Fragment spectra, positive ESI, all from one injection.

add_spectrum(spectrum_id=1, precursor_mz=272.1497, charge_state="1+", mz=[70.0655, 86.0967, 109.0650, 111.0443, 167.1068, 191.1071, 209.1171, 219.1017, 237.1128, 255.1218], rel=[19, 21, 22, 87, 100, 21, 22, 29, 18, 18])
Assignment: Ion formula C13H22NO5+; adduct and structure open. Estimated probability 1.00. Eluted at 2.6 min.

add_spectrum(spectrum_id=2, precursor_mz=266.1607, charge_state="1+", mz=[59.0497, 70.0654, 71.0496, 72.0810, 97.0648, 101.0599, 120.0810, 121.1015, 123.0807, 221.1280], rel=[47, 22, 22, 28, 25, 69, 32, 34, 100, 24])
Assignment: Ion formula C11H24NO6+; adduct and structure open. Estimated probability 0.99. Eluted at 2.6 min.

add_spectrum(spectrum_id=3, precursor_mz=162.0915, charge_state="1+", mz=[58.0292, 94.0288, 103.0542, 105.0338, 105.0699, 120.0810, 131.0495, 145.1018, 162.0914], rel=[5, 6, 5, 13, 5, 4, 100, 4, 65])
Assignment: Ion formula C10H12NO+; adduct and structure open. Estimated probability 1.00. Eluted at 2.7 min.

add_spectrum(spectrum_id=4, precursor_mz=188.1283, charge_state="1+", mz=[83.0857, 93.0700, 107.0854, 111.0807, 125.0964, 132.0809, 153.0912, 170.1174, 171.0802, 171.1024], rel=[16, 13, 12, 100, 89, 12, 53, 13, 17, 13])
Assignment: No confident match or formula. Eluted at 2.7 min.

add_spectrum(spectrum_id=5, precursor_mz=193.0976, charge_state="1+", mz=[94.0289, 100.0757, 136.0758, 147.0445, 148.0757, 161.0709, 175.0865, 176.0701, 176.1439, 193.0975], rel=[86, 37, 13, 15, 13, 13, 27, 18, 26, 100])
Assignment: Tentative composition C10H13N2O2+. Estimated probability 0.72. Eluted at 2.7 min.

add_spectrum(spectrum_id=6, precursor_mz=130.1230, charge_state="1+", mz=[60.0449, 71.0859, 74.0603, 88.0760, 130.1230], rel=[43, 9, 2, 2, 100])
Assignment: Ion C7H16NO+, likely [M+H]+ of C7H15NO; structure open. Estimated probability 0.97. Eluted at 2.7 min.
Candidates for C7H15NO [M+H]+, with the chance of each: N-pentylacetamide, CCCCCNC(C)=O (0.07) | N-(3-Methylbutyl)acetamide, CC(=O)NCCC(C)C (0.04) | something else (0.89)

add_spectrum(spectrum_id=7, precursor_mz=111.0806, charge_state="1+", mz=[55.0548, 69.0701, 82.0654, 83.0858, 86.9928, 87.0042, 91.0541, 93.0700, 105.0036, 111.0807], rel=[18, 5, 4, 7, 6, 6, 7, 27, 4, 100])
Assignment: Ion formula C7H11O+; adduct and structure open. Estimated probability 1.00. Eluted at 2.7 min.

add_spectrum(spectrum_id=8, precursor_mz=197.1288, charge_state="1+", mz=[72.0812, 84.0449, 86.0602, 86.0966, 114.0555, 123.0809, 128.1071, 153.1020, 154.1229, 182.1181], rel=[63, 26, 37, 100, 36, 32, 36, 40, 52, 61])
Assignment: Tentative composition C10H17N2O2+. Estimated probability 0.75. Eluted at 2.7 min.

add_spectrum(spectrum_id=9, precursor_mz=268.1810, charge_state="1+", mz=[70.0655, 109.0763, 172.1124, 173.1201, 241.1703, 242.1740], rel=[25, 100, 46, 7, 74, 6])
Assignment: Ion formula C17H22N3+; adduct and structure open. Estimated probability 0.99. Eluted at 2.7 min.

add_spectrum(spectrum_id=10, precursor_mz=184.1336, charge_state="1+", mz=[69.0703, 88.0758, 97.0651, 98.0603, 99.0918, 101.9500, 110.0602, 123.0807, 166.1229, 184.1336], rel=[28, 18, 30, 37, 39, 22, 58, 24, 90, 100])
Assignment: Main product ions: 166.1229 C10H16NO+, 110.0602 C6H8NO+, 98.0603 C5H8NO+, 97.0651 C6H9O+. Ion formula C10H18NO2+; adduct and structure open. Estimated probability 0.98. Eluted at 2.7 min.

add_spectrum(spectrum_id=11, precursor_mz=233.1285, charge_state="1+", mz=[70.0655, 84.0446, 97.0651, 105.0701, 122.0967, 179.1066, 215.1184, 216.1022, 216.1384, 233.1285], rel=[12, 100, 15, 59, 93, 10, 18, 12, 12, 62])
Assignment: Ion formula C13H17N2O2+; adduct and structure open. Likely class: Carboxylic acids and derivatives. Estimated probability 1.00. Eluted at 2.7 min.

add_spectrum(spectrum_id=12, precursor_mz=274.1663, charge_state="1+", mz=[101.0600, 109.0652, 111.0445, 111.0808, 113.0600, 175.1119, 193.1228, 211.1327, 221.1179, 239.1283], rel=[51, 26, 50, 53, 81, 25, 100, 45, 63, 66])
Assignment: Ion C13H24NO5+, likely [M+NH4]+ of C13H20O5; structure open. Estimated probability 0.95. Eluted at 2.7 min.
Candidates for C13H20O5 [M+NH4]+, with the chance of each: CC1CC(C)(C2OC(=O)C(C)C(O)C2C)OC1=O (0.37) | CC(=O)C1(C)CC2(O)CC(C)(C(C)=O)OC2(C)O1 (0.08) | something else (0.55)

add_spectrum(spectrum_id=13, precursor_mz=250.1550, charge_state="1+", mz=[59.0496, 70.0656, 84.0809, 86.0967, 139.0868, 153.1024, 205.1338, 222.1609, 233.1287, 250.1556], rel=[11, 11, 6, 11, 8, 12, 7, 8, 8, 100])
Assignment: Ion formula C13H20N3O2+; adduct and structure open. Estimated probability 0.99. Eluted at 2.7 min.

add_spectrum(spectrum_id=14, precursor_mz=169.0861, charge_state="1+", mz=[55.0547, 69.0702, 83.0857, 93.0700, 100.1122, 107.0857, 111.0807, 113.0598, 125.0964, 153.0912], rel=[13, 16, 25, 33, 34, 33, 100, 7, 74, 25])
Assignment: Ion formula C9H13O3+; adduct and structure open. Estimated probability 1.00. Eluted at 2.8 min.

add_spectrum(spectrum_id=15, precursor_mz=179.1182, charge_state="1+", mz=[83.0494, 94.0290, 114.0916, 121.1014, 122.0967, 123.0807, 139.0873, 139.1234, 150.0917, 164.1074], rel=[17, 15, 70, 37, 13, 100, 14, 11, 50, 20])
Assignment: Ion formula C10H15N2O+; adduct and structure open. Estimated probability 0.97. Eluted at 2.8 min.

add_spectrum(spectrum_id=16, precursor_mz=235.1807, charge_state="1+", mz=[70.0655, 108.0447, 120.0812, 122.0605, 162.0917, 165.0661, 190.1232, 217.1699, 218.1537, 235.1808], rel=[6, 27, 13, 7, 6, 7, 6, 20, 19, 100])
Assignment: Main product ions: 218.1537 C14H20NO+, 217.1699 C14H21N2+, 162.0917 C10H12NO+, 122.0605 C7H8NO+, 120.0812 C8H10N+, 108.0447 C6H6NO+. Ion formula C14H23N2O+; adduct and structure open. Estimated probability 0.96. Eluted at 2.8 min.

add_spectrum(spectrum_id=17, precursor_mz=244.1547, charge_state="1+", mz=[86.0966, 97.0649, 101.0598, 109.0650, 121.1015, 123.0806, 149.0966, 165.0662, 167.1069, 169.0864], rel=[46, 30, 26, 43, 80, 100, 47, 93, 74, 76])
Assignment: Peaks explained: 169.0864 C9H13O3+, 123.0806 C8H11O+, 121.1015 C9H13+. Ion formula C12H22NO4+; adduct and structure open. Estimated probability 1.00. Eluted at 2.8 min.

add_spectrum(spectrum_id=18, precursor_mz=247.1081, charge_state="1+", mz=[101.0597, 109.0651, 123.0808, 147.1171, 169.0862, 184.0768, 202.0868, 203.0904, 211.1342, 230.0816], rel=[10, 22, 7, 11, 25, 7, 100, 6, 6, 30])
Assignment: Ion formula C13H15N2O3+; adduct and structure open. Estimated probability 1.00. Eluted at 2.8 min.

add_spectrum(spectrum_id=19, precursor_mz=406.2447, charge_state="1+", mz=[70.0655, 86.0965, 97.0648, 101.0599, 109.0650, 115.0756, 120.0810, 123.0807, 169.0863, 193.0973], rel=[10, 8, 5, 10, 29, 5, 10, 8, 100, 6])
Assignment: Ion C19H36NO8+, likely [M+NH4]+ of C19H32O8; structure open. Estimated probability 0.94. Eluted at 2.8 min.

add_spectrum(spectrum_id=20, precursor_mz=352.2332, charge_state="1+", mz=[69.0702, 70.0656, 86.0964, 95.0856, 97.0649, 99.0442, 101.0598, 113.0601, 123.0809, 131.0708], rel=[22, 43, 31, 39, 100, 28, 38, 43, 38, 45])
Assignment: Ion formula C16H34NO7+; adduct and structure open. Likely class: Organooxygen compounds. Estimated probability 0.96. Eluted at 2.9 min.

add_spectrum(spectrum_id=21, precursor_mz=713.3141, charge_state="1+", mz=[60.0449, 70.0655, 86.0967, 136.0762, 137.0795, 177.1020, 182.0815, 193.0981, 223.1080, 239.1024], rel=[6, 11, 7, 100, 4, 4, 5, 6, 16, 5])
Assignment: Ion formula C34H45N6O11+; adduct and structure open. Likely class: Polypeptides. Estimated probability 0.99. Eluted at 2.9 min.

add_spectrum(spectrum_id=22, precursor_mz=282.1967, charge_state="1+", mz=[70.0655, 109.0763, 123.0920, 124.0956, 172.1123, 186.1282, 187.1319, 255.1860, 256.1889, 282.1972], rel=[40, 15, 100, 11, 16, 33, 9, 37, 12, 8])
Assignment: Ion formula C18H24N3+; adduct and structure open. Estimated probability 0.96. Eluted at 2.9 min.

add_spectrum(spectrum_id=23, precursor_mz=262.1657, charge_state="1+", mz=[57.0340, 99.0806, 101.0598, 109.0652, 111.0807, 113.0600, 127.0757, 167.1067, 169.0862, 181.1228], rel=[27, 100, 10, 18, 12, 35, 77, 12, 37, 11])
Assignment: Fragments: 169.0862 C9H13O3+, 127.0757 C7H11O2+, 113.0600 C6H9O2+, 99.0806 C6H11O+. Ion C12H24NO5+, likely [M+NH4]+ of C12H20O5; structure open. Estimated probability 0.96. Eluted at 2.9 min.

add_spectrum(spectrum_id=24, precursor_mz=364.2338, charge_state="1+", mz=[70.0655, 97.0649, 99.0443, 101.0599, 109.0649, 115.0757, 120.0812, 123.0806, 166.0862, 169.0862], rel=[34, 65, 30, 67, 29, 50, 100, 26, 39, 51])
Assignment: Ion formula C17H34NO7+; adduct and structure open. Estimated probability 0.96. Eluted at 2.9 min.

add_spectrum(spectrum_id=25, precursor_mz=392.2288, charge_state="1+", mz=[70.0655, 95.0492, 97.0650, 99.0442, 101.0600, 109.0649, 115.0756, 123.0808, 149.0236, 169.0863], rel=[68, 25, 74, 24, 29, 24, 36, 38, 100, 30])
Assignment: Fragments: 169.0863 C9H13O3+, 149.0236 C8H5O3+, 123.0808 C8H11O+, 115.0756 C6H11O2+, 101.0600 C5H9O2+, 97.0650 C6H9O+. Ion formula C18H34NO8+; adduct and structure open. Estimated probability 0.99. Eluted at 3.0 min.

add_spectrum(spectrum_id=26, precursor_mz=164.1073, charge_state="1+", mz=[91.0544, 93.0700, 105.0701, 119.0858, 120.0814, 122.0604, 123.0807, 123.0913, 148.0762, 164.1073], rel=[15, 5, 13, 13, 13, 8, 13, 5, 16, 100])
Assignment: Main product ions: 148.0762 C9H10NO+, 123.0807 C8H11O+, 120.0814 C8H10N+, 119.0858 C9H11+, 105.0701 C8H9+, 91.0544 C7H7+. Ion formula C10H14NO+; adduct and structure open. Estimated probability 1.00. Eluted at 3.0 min.

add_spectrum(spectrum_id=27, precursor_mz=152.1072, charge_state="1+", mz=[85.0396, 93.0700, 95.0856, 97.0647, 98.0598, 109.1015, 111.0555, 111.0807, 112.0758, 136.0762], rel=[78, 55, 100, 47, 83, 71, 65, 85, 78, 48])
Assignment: Ion formula C9H14NO+; adduct and structure open. Estimated probability 0.91. Eluted at 3.0 min.

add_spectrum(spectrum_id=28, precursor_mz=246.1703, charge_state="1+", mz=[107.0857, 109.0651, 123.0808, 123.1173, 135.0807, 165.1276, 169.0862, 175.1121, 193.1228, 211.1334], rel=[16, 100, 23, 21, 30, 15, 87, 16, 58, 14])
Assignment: Ion formula C12H24NO4+; adduct and structure open. Estimated probability 1.00. Eluted at 3.0 min.

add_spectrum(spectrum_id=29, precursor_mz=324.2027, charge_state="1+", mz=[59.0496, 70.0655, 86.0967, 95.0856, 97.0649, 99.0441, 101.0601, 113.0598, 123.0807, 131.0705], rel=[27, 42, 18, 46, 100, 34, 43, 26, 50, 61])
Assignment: Ion formula C14H30NO7+; adduct and structure open. Estimated probability 0.98. Eluted at 3.0 min.

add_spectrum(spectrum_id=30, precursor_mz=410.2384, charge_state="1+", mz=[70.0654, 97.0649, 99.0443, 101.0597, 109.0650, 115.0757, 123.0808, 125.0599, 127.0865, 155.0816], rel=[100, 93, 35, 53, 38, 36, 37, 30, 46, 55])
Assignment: Ion formula C18H36NO9+; adduct and structure open. Estimated probability 0.91. Eluted at 3.0 min.

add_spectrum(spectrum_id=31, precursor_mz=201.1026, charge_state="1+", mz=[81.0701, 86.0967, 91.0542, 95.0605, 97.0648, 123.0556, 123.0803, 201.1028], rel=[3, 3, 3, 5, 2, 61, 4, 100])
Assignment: Ion C12H13N2O+, likely [M+H]+ of C12H12N2O; structure open. Estimated probability 0.85. Eluted at 3.1 min.

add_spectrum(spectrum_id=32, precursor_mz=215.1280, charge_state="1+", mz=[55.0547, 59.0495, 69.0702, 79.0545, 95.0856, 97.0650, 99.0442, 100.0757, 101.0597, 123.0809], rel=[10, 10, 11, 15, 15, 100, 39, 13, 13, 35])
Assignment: Fragment formulas: 99.0442 C5H7O2+, 97.0650 C6H9O+. Ion C11H19O4+, likely [M+H]+ of C11H18O4; structure open. Estimated probability 0.92. Eluted at 3.1 min.

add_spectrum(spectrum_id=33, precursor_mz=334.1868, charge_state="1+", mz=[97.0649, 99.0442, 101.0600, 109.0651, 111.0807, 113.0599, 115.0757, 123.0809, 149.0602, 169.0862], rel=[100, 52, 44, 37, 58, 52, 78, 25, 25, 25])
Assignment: Ion C15H28NO7+, likely [M+NH4]+ of C15H24O7; structure open. Estimated probability 0.95. Eluted at 3.1 min.

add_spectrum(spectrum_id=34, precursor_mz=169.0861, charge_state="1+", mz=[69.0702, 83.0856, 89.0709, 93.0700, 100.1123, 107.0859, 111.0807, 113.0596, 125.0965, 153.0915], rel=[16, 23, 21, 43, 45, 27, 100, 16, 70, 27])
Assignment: Ion formula C9H13O3+; adduct and structure open. Estimated probability 1.00. Eluted at 3.1 min.

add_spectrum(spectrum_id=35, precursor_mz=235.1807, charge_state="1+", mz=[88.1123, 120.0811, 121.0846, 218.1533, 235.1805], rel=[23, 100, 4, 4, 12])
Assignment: Ion C14H23N2O+, likely [M+H]+ of C14H22N2O; structure open. Likely class: Carboxylic acids and derivatives. Estimated probability 0.89. Eluted at 3.1 min.

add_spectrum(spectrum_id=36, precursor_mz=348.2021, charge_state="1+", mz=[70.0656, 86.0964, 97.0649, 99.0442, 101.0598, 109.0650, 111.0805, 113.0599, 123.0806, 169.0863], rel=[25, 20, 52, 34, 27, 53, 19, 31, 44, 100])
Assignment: Ion formula C16H30NO7+; adduct and structure open. Estimated probability 0.98. Eluted at 3.2 min.

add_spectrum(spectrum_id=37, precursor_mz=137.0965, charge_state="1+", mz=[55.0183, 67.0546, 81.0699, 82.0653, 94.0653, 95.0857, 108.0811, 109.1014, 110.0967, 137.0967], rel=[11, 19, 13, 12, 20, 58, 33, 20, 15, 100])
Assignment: Main product ions: 109.1014 C8H13+, 95.0857 C7H11+. Ion formula C9H13O+; adduct and structure open. Estimated probability 0.96. Eluted at 3.2 min.

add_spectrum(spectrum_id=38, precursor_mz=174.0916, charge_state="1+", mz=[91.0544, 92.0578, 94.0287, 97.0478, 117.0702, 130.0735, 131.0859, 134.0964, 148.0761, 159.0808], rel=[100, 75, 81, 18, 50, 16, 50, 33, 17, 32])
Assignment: Ion formula C11H12NO+; adduct and structure open. Estimated probability 0.98. Eluted at 3.2 min.

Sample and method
Source: Homo sapiens
Instrument: Q Exactive
Sample: method: C18 LC-MS/MS positive mode DDA, Q Exactive; material: tooth crown (enamel and dentin); treatment: hydrogen peroxide bleaching
Data set: phase 3 300 human teeth samples
Accession: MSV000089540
